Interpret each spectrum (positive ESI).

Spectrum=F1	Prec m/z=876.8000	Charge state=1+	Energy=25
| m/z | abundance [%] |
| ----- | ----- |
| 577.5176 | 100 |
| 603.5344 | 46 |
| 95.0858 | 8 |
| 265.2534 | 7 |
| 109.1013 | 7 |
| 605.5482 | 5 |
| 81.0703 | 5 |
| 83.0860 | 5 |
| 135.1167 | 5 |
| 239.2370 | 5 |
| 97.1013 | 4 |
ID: [M+NH4]+ of TG 52:2, C55H102O6 (rule-based lipid annotation). RT = 21.0 min.
Fragment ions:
81.0703 C6H9+
83.0860 C6H11+
95.0858 C7H11+
97.1013 C7H13+
109.1013 C8H13+
135.1167 C10H15+
239.2370 C16H31O+
265.2534 C18H33O+
577.5176 C37H69O4+
603.5344 C39H71O4+

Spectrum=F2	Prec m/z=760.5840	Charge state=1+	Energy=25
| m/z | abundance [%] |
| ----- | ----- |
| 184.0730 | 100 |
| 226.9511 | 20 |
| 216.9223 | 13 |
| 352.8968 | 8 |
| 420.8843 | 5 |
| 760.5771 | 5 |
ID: Level 3: PC 34:1 | C42H82NO8P | [M+H]+. RT = 21.2 min.
Fragment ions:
184.0730 C5H15NO4P+
760.5771 C42H83NO8P+ (precursor)

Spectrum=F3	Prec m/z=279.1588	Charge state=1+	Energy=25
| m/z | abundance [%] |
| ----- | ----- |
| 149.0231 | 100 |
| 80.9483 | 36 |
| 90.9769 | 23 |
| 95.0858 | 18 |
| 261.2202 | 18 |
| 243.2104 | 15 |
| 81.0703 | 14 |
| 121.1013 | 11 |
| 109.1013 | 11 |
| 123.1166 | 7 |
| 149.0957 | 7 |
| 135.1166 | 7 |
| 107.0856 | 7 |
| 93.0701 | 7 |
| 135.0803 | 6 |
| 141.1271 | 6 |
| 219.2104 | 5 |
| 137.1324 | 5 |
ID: The ion is C16H23O4+. Likely class: Benzene and substituted derivatives. Confidence 0.98. RT = 21.2 min.
Fragment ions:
81.0703 C6H9+ loss of C10H14O4
93.0701 C7H9+ loss of C9H14O4
95.0858 C7H11+ loss of C9H12O4
107.0856 C8H11+ loss of C8H12O4
109.1013 C8H13+ loss of C8H10O4
121.1013 C9H13+ loss of C7H10O4
123.1166 C9H15+ loss of C7H8O4
135.0803 C9H11O+ loss of C7H12O3
135.1166 C10H15+ loss of C6H8O4
137.1324 C10H17+ loss of C6H6O4
141.1271 C9H17O+ loss of C7H6O3
149.0231 C8H5O3+ loss of C8H18O
149.0957 C10H13O+ loss of C6H10O3
Structure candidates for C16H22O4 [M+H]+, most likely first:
Dibutyl phthalate, CCCCOC(=O)c1ccccc1C(=O)OCCCC (7%)
Diisobutyl phthalate, CC(C)COC(=O)c1ccccc1C(=O)OCC(C)C (4%)
other (89%)

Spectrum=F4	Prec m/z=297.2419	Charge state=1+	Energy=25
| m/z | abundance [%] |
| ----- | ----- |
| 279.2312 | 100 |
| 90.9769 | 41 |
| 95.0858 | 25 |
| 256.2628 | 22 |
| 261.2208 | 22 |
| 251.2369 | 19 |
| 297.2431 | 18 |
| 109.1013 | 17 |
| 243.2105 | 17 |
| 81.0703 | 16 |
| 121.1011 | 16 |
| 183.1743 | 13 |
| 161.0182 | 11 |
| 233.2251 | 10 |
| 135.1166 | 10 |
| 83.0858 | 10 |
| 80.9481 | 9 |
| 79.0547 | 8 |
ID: The ion is C18H33O3+. Confidence 0.99. RT = 21.0 min.
Fragment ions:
79.0547 C6H7+
81.0703 C6H9+
83.0858 C6H11+
95.0858 C7H11+
109.1013 C8H13+ loss of C10H20O3
121.1011 C9H13+ loss of C9H20O3
135.1166 C10H15+ loss of C8H18O3
183.1743 C12H23O+ loss of C6H10O2
243.2105 C18H27+ loss of 3 H2O
251.2369 C17H31O+ loss of CH2O2
261.2208 C18H29O+ loss of 2 H2O
279.2312 C18H31O2+ loss of H2O
297.2431 C18H33O3+ (precursor)

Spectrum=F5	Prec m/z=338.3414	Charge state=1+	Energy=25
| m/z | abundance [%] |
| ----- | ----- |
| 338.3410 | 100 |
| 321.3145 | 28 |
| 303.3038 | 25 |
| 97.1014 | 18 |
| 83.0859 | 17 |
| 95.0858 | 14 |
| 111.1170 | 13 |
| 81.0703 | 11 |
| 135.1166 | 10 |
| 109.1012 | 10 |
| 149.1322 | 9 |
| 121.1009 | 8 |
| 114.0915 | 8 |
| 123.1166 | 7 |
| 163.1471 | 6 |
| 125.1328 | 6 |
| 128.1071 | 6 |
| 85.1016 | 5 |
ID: C22H44NO+; most likely C22H43NO as [M+H]+. No structure assigned. Likely class: Fatty Acyls. Confidence 0.98. RT = 21.2 min.
Fragment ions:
81.0703 C6H9+
83.0859 C6H11+
85.1016 C6H13+
95.0858 C7H11+
97.1014 C7H13+
109.1012 C8H13+
111.1170 C8H15+
114.0915 C6H12NO+
121.1009 C9H13+
123.1166 C9H15+
125.1328 C9H17+
128.1071 C7H14NO+
135.1166 C10H15+
149.1322 C11H17+ loss of C11H27NO
303.3038 C22H39+ loss of H2O + NH3
321.3145 C22H41O+ loss of NH3
338.3410 C22H44NO+ (precursor)

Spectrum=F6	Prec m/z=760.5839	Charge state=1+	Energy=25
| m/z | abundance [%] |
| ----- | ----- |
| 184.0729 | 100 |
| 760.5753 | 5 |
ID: Level 3: PC 34:1 | C42H82NO8P | [M+H]+. RT = 21.0 min.
Fragment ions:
184.0729 C5H15NO4P+

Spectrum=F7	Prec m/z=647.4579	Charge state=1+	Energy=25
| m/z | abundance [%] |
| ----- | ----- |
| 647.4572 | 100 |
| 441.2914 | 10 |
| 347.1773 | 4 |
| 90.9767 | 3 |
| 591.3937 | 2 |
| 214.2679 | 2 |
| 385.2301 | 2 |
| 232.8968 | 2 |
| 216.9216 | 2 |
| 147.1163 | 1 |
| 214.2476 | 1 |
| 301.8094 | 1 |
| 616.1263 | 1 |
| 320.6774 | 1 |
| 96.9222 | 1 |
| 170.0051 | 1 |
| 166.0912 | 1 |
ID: The ion is C42H64O3P+. Likely class: Benzene and substituted derivatives. Confidence 0.95. RT = 21.1 min.
Fragment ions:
147.1163 C11H15+
347.1773 C20H28O3P+
647.4572 C42H64O3P+ (precursor)
Structure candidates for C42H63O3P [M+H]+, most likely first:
Irgafos 168, CC(C)(C)c1ccc(OP(Oc2ccc(C(C)(C)C)cc2C(C)(C)C)Oc2ccc(C(C)(C)C)cc2C(C)(C)C)c(C(C)(C)C)c1 (44%)
other (56%)

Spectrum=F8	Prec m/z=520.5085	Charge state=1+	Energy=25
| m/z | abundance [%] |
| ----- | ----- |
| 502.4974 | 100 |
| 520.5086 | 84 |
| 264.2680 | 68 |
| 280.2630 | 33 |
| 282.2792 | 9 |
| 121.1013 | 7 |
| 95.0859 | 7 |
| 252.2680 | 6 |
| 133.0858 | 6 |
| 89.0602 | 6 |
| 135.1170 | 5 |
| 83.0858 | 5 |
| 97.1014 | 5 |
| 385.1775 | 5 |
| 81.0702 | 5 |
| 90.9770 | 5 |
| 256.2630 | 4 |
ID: Cer 18:1;O2/16:0, C34H67NO3, [M+H-H2O]+; ceramide by its class-specific fragments. RT = 21.2 min.
Fragment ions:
81.0702 C6H9+
83.0858 C6H11+
95.0859 C7H11+
97.1014 C7H13+
121.1013 C9H13+
135.1170 C10H15+
252.2680 C17H34N+
256.2630 C16H34NO+
264.2680 C18H34N+
280.2630 C18H34NO+
282.2792 C18H36NO+
502.4974 C34H64NO+ loss of H2O
520.5086 C34H66NO2+ (precursor)

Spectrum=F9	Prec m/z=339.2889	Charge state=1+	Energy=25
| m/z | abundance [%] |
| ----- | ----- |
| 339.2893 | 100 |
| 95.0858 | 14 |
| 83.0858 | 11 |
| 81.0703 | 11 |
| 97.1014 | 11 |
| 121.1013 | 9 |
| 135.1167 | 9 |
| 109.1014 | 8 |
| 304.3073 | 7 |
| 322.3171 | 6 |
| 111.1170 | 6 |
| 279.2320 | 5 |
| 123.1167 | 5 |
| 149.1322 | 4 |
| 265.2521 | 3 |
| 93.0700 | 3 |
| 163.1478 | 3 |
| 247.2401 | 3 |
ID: The ion is C21H39O3+. Confidence 1.00. RT = 21.1 min.
Fragment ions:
81.0703 C6H9+
83.0858 C6H11+
93.0700 C7H9+
95.0858 C7H11+
97.1014 C7H13+
109.1014 C8H13+
111.1170 C8H15+
121.1013 C9H13+
123.1167 C9H15+
135.1167 C10H15+
149.1322 C11H17+ loss of C10H22O3
163.1478 C12H19+ loss of C9H20O3
265.2521 C18H33O+ loss of C3H6O2
279.2320 C18H31O2+ loss of C3H8O
339.2893 C21H39O3+ (precursor)

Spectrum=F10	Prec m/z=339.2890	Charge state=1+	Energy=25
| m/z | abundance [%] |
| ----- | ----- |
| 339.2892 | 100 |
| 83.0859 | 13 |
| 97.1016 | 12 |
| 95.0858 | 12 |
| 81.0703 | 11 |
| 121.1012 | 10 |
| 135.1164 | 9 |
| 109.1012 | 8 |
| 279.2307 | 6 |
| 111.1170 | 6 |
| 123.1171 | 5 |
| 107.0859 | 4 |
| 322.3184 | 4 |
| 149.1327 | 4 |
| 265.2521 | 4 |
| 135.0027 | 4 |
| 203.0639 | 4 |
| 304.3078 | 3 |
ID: The ion is C21H39O3+. Confidence 1.00. RT = 21.2 min.
Fragment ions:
81.0703 C6H9+
83.0859 C6H11+
95.0858 C7H11+
97.1016 C7H13+
107.0859 C8H11+
109.1012 C8H13+
111.1170 C8H15+
121.1012 C9H13+
123.1171 C9H15+
135.1164 C10H15+
149.1327 C11H17+ loss of C10H22O3
265.2521 C18H33O+ loss of C3H6O2
339.2892 C21H39O3+ (precursor)

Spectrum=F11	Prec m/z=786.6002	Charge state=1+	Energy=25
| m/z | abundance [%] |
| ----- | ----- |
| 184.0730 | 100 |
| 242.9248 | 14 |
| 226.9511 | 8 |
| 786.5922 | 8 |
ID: PC 36:2, C44H84NO8P, [M+H]+; phosphatidylcholine by its class-specific fragments. RT = 21.2 min.
Fragment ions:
184.0730 C5H15NO4P+
786.5922 C44H85NO8P+ (precursor)

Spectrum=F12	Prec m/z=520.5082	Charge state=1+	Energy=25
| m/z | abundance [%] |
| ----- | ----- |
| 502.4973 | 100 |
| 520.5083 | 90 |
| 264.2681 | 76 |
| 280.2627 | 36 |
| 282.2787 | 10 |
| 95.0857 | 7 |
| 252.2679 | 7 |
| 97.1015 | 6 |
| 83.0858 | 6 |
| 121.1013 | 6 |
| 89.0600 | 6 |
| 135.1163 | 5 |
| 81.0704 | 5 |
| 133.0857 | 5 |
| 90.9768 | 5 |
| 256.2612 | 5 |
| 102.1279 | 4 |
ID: Fragments are those of a ceramide. Mass fits Cer 18:1;O2/16:0, C34H67NO3, as [M+H-H2O]+. RT = 21.1 min.
Fragment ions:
81.0704 C6H9+
83.0858 C6H11+
95.0857 C7H11+
97.1015 C7H13+
102.1279 C6H16N+
121.1013 C9H13+
135.1163 C10H15+
252.2679 C17H34N+
264.2681 C18H34N+
282.2787 C18H36NO+
502.4973 C34H64NO+ loss of H2O
520.5083 C34H66NO2+ (precursor)

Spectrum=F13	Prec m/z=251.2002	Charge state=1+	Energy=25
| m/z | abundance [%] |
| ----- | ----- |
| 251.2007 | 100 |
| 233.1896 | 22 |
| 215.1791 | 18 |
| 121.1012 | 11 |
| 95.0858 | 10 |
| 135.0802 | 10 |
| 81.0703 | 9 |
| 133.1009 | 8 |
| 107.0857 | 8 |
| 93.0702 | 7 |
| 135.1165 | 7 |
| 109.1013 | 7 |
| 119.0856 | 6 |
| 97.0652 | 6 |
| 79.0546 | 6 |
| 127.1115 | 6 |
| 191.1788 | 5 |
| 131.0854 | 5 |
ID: The ion is C16H27O2+. Confidence 1.00. RT = 21.2 min.
Fragment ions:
79.0546 C6H7+ loss of C10H20O2
81.0703 C6H9+ loss of C10H18O2
93.0702 C7H9+ loss of C9H18O2
95.0858 C7H11+ loss of C9H16O2
97.0652 C6H9O+ loss of C10H18O
107.0857 C8H11+ loss of C8H16O2
109.1013 C8H13+ loss of C8H14O2
119.0856 C9H11+ loss of C7H16O2
121.1012 C9H13+ loss of C7H14O2
127.1115 C8H15O+ loss of C8H12O
131.0854 C10H11+ loss of C6H16O2
133.1009 C10H13+ loss of C6H14O2
135.0802 C9H11O+ loss of C7H16O
135.1165 C10H15+ loss of C6H12O2
191.1788 C14H23+ loss of C2H4O2
215.1791 C16H23+ loss of 2 H2O
233.1896 C16H25O+ loss of H2O
251.2007 C16H27O2+ (precursor)

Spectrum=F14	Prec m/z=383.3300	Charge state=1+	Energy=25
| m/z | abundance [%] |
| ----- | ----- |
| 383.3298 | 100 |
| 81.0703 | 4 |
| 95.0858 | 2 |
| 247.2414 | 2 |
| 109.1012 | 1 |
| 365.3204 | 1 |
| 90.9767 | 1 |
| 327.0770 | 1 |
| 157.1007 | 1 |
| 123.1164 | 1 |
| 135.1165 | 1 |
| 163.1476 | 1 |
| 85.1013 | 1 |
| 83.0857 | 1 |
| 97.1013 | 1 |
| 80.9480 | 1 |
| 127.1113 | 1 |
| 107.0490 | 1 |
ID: The ion is C27H43O+. Confidence 1.00. RT = 21.1 min.
Fragment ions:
81.0703 C6H9+
83.0857 C6H11+
85.1013 C6H13+
95.0858 C7H11+
97.1013 C7H13+
107.0490 C7H7O+
109.1012 C8H13+
123.1164 C9H15+
127.1113 C8H15O+
135.1165 C10H15+
157.1007 C12H13+
163.1476 C12H19+
247.2414 C18H31+ loss of C9H12O
365.3204 C27H41+ loss of H2O
383.3298 C27H43O+ (precursor)
Structure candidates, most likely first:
3,5-cholestadien-7-one, CC(C)CCCC(C)C1CCC2C3C(=O)C=C4C=CCCC4(C)C3CCC12C as [M+H]+ (18%)
Cholest-4,6-Dien-3-One, CC(C)CCCC(C)C1CCC2C3C=CC4=CC(=O)CCC4(C)C3CCC12C as [M+H]+ (18%)
CC(C)CCCC(C)C1CCC2C3C(C=O)=C4C=CCCC4(C)C3CCC12C as [M+H]+ (4%)
7-Oxocholesterol, CC(C)CCCC(C)C1CCC2C3C(=O)C=C4CC(O)CCC4(C)C3CCC12C as [M+H-H2O]+ (4%)
other (56%)

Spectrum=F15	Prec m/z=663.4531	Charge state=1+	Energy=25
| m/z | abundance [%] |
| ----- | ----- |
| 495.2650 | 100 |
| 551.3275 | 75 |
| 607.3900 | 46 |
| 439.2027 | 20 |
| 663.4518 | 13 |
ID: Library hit: Tris(2,4-di-tert-butylphenyl)phosphate; C42H63O4P; [M+H]+; CC(C)(C)c1ccc(OP(=O)(Oc2ccc(C(C)(C)C)cc2C(C)(C)C)Oc2ccc(C(C)(C)C)cc2C(C)(C)C)c(C(C)(C)C)c1. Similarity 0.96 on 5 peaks. RT = 21.2 min.
Fragment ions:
439.2027 C26H32O4P+
495.2650 C30H40O4P+ loss of C12H24
551.3275 C34H48O4P+ loss of C8H16
607.3900 C38H56O4P+ loss of C4H8
663.4518 C42H64O4P+ (precursor)

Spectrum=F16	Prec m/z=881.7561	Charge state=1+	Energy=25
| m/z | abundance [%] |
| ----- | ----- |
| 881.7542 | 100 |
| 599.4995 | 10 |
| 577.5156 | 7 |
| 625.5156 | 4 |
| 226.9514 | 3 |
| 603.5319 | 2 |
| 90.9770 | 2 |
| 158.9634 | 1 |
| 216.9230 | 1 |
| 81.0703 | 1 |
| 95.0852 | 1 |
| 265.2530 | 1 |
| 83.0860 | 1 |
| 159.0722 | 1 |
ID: C55H102NaO6+; most likely C55H102O6 as [M+Na]+. No structure assigned. Confidence 0.94. RT = 21.1 min.
Fragment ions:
81.0703 C6H9+
83.0860 C6H11+
95.0852 C7H11+
265.2530 C18H33O+
577.5156 C35H70NaO4+
599.4995 C37H68NaO4+
603.5319 C37H72NaO4+
625.5156 C39H70NaO4+
881.7542 C55H102NaO6+ (precursor)

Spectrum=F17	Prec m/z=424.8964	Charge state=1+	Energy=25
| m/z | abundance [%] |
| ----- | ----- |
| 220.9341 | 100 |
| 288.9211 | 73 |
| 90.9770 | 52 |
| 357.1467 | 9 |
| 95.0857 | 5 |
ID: Unassigned. RT = 21.2 min

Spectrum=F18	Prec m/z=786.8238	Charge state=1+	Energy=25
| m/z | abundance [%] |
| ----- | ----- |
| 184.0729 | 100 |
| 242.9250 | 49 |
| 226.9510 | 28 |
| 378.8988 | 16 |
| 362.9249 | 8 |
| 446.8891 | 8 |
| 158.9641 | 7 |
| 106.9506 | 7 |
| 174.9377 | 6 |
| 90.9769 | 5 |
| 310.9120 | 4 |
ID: No confident match or formula. RT = 21.3 min

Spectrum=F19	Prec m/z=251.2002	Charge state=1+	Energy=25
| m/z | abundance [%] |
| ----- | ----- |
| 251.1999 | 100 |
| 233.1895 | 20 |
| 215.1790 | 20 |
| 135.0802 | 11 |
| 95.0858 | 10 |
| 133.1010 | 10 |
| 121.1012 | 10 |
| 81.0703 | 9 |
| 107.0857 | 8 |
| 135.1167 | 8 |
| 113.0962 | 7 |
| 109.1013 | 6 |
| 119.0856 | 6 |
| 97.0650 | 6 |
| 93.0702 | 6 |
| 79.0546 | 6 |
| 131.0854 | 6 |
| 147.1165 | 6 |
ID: The ion is C16H27O2+. Confidence 1.00. RT = 21.3 min.
Fragment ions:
79.0546 C6H7+ loss of C10H20O2
81.0703 C6H9+ loss of C10H18O2
93.0702 C7H9+ loss of C9H18O2
95.0858 C7H11+ loss of C9H16O2
97.0650 C6H9O+ loss of C10H18O
107.0857 C8H11+ loss of C8H16O2
109.1013 C8H13+ loss of C8H14O2
113.0962 C7H13O+ loss of C9H14O
119.0856 C9H11+ loss of C7H16O2
121.1012 C9H13+ loss of C7H14O2
131.0854 C10H11+ loss of C6H16O2
133.1010 C10H13+ loss of C6H14O2
135.0802 C9H11O+ loss of C7H16O
135.1167 C10H15+ loss of C6H12O2
147.1165 C11H15+ loss of C5H12O2
215.1790 C16H23+ loss of 2 H2O
233.1895 C16H25O+ loss of H2O
251.1999 C16H27O2+ (precursor)

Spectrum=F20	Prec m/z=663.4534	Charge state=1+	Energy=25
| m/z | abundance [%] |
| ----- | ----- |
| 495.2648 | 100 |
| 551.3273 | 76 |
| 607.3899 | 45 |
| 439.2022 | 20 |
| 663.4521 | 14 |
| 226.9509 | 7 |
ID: [M+H]+, C42H63O4P, CC(C)(C)c1ccc(OP(=O)(Oc2ccc(C(C)(C)C)cc2C(C)(C)C)Oc2ccc(C(C)(C)C)cc2C(C)(C)C)c(C(C)(C)C)c1, Tris(2,4-di-tert-butylphenyl)phosphate [level 2]. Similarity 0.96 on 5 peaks. RT = 21.3 min.
Fragment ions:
439.2022 C26H32O4P+
495.2648 C30H40O4P+ loss of C12H24
551.3273 C34H48O4P+ loss of C8H16
607.3899 C38H56O4P+ loss of C4H8
663.4521 C42H64O4P+ (precursor)

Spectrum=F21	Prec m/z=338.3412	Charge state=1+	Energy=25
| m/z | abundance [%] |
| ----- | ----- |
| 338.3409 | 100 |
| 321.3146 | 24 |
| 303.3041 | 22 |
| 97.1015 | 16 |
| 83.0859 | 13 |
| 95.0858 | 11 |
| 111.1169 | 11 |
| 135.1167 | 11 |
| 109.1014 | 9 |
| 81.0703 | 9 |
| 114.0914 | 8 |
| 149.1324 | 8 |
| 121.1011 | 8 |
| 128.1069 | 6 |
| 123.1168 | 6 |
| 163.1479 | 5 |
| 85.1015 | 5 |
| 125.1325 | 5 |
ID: C22H44NO+; most likely C22H43NO as [M+H]+. No structure assigned. Likely class: Fatty Acyls. Confidence 0.98. RT = 21.1 min.
Fragment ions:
81.0703 C6H9+
83.0859 C6H11+
85.1015 C6H13+
95.0858 C7H11+
97.1015 C7H13+
109.1014 C8H13+
111.1169 C8H15+
114.0914 C6H12NO+
121.1011 C9H13+
123.1168 C9H15+
125.1325 C9H17+
128.1069 C7H14NO+
135.1167 C10H15+
149.1324 C11H17+ loss of C11H27NO
163.1479 C12H19+ loss of C10H25NO
303.3041 C22H39+ loss of H2O + NH3
321.3146 C22H41O+ loss of NH3
338.3409 C22H44NO+ (precursor)

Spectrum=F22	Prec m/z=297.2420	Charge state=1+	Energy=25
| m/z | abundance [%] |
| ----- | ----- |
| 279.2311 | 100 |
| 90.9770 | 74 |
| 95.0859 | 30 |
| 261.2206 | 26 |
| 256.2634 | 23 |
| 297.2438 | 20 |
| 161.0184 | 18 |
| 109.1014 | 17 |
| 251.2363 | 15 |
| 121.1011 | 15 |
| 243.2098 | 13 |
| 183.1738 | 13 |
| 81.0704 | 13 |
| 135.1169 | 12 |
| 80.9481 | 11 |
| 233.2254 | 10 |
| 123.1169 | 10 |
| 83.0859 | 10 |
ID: The ion is C18H33O3+. Confidence 1.00. RT = 21.2 min.
Fragment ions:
81.0704 C6H9+
83.0859 C6H11+
95.0859 C7H11+
109.1014 C8H13+ loss of C10H20O3
121.1011 C9H13+ loss of C9H20O3
123.1169 C9H15+ loss of C9H18O3
135.1169 C10H15+ loss of C8H18O3
183.1738 C12H23O+ loss of C6H10O2
251.2363 C17H31O+ loss of CH2O2
261.2206 C18H29O+ loss of 2 H2O
279.2311 C18H31O2+ loss of H2O
297.2438 C18H33O3+ (precursor)

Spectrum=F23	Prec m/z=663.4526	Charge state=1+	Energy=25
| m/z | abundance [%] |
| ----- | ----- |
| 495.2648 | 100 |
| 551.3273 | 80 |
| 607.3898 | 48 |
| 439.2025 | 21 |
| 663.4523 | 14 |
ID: [M+H]+ of Tris(2,4-di-tert-butylphenyl)phosphate (C42H63O4P); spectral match. CC(C)(C)c1ccc(OP(=O)(Oc2ccc(C(C)(C)C)cc2C(C)(C)C)Oc2ccc(C(C)(C)C)cc2C(C)(C)C)c(C(C)(C)C)c1. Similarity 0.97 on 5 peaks. RT = 21.1 min.
Fragment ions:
439.2025 C26H32O4P+
495.2648 C30H40O4P+ loss of C12H24
551.3273 C34H48O4P+ loss of C8H16
607.3898 C38H56O4P+ loss of C4H8
663.4523 C42H64O4P+ (precursor)

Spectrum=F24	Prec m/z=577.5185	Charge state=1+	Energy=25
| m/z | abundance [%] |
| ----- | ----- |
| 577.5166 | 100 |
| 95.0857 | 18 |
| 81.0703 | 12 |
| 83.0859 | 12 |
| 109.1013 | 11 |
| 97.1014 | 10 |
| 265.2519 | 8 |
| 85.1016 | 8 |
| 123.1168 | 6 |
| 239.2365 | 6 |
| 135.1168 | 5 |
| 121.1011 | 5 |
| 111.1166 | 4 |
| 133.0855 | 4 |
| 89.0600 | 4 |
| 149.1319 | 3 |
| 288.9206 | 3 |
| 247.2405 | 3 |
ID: The ion is C37H69O4+. Likely class: Glycerolipids. Confidence 1.00. RT = 21.2 min.
Fragment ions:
81.0703 C6H9+
83.0859 C6H11+
85.1016 C6H13+
95.0857 C7H11+
97.1014 C7H13+
109.1013 C8H13+
111.1166 C8H15+
121.1011 C9H13+
123.1168 C9H15+
135.1168 C10H15+
149.1319 C11H17+
239.2365 C16H31O+
265.2519 C18H33O+
577.5166 C37H69O4+ (precursor)

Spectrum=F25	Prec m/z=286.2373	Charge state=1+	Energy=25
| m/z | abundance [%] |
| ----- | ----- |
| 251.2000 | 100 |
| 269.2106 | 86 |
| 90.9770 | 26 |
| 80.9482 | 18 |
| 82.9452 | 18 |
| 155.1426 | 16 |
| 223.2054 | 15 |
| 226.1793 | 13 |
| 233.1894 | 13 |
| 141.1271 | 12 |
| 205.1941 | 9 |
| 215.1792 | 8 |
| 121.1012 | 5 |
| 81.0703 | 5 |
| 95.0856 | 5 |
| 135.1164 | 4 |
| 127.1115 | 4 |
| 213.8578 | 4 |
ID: C16H32NO3+; most likely C16H28O3 as [M+NH4]+. No structure assigned. Confidence 0.83. RT = 21.2 min.
Fragment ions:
81.0703 C6H9+
95.0856 C7H11+ loss of C9H21NO3
121.1012 C9H13+ loss of C7H19NO3
127.1115 C8H15O+ loss of C8H17NO2
135.1164 C10H15+ loss of C6H17NO3
141.1271 C9H17O+ loss of C7H15NO2
155.1426 C10H19O+ loss of C6H13NO2
215.1792 C16H23+ loss of H9NO3
223.2054 C15H27O+ loss of CH5NO2
226.1793 C13H24NO2+ loss of C3H8O
233.1894 C16H25O+ loss of 2 H2O + NH3
251.2000 C16H27O2+ loss of H2O + NH3
269.2106 C16H29O3+ loss of NH3

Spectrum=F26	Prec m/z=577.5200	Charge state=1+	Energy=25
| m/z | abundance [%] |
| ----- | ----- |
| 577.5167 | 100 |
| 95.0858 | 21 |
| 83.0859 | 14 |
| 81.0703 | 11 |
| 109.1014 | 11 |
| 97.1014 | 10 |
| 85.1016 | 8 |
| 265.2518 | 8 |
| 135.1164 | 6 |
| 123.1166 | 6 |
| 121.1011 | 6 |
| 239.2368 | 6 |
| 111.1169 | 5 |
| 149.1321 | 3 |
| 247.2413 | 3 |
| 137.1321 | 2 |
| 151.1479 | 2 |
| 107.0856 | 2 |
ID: The ion is C37H69O4+. Likely class: Glycerolipids. Confidence 1.00. RT = 21.1 min.
Fragment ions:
81.0703 C6H9+
83.0859 C6H11+
85.1016 C6H13+
95.0858 C7H11+
97.1014 C7H13+
107.0856 C8H11+
109.1014 C8H13+
111.1169 C8H15+
121.1011 C9H13+
123.1166 C9H15+
135.1164 C10H15+
137.1321 C10H17+
149.1321 C11H17+
151.1479 C11H19+
239.2368 C16H31O+
247.2413 C18H31+
265.2518 C18H33O+
577.5167 C37H69O4+ (precursor)

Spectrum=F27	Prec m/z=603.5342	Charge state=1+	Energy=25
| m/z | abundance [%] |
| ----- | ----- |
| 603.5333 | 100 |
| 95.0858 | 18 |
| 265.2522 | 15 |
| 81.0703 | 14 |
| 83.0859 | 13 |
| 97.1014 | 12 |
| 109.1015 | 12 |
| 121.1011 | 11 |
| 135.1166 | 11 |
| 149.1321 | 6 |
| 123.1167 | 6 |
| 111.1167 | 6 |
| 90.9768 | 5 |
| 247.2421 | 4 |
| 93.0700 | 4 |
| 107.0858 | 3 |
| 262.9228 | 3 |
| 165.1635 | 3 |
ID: The ion is C39H71O4+. Likely class: Glycerolipids. Confidence 1.00. RT = 21.3 min.
Fragment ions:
81.0703 C6H9+
83.0859 C6H11+
93.0700 C7H9+
95.0858 C7H11+
97.1014 C7H13+
107.0858 C8H11+
109.1015 C8H13+
111.1167 C8H15+
121.1011 C9H13+
123.1167 C9H15+
135.1166 C10H15+
149.1321 C11H17+
165.1635 C12H21+
247.2421 C18H31+
265.2522 C18H33O+
603.5333 C39H71O4+ (precursor)

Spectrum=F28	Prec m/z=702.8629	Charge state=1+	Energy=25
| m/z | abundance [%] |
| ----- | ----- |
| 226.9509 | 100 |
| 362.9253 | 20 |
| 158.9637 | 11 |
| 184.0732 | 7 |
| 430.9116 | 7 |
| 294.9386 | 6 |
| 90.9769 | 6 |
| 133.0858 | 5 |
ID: No confident match or formula. RT = 21.2 min

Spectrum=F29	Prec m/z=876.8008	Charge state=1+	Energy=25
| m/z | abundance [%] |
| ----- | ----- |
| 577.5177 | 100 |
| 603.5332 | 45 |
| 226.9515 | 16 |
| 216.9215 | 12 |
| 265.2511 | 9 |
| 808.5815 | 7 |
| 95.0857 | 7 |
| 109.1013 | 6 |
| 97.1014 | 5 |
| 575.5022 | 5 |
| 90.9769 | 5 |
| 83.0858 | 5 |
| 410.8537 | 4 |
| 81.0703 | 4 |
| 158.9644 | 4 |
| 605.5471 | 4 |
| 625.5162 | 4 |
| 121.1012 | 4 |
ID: triacylglycerol; TG 52:2; C55H102O6; [M+NH4]+. RT = 21.2 min.
Fragment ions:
81.0703 C6H9+
83.0858 C6H11+
95.0857 C7H11+
97.1014 C7H13+
109.1013 C8H13+
121.1012 C9H13+
575.5022 C37H67O4+
577.5177 C37H69O4+
603.5332 C39H71O4+

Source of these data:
Organism: Homo sapiens
Instrument: ABI Sciex 6600 TripleTOF
Material: Cultured cells
Strain: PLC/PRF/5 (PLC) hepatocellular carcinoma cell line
Genotype: circLARP2 knockout
This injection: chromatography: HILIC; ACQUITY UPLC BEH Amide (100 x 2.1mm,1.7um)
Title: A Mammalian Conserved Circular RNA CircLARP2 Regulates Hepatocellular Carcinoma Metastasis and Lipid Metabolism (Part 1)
